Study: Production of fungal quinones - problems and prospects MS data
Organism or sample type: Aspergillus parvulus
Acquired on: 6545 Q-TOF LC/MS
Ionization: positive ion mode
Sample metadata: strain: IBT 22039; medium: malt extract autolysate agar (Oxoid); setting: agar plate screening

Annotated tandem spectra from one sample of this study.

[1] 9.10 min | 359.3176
57.0688 ... 9 (C4H9+); 71.0844 ... 13 (C5H11+); 83.0848 ... 7 (C6H11+); 95.0843 ... 14 (C7H11+); 97.0999 ... 8 (C7H13+); 109.0998 ... 8 (C8H13+); 111.1154 ... 7 (C8H15+); 267.2681 ... 30 (C18H35O+); 285.2769 ... 7 (C18H37O2+); 341.3043 ... 100 (C21H41O3+)
What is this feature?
[M+H]+ of MG 18:0, C21H42O4; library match, given at the level the spectrum supports. Class: monoacylglycerol.

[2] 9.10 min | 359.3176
43.0531 ... 15; 57.0685 ... 100 (C4H9+); 69.0687 ... 14 (C5H9+); 71.0844 ... 92 (C5H11+); 81.0690 ... 45 (C6H9+); 83.0847 ... 19 (C6H11+); 85.1003 ... 38 (C6H13+); 95.0841 ... 33 (C7H11+); 97.0998 ... 26 (C7H13+); 341.3040 ... 18 (C21H41O3+)
Which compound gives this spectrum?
Lipid MG 18:0 (C21H42O4, [M+H]+), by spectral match. Class: monoacylglycerol.

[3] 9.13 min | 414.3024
57.0686 ... 24 (C4H9+); 69.0686 ... 71 (C5H9+); 77.0375 ... 9 (C6H5+); 91.0527 ... 11 (C7H7+); 113.0218 ... 14 (C5H5O3+); 137.0591 ... 100 (C8H9O2+); 140.0340 ... 29 (C6H6NO3+); 164.0690 ... 10 (C9H10NO2+); 168.0992 ... 9; 196.0948 ... 17 (C10H14NO3+)
What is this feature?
Ion C26H40NO3+, likely [M+H]+ of C26H39NO3; structure open.
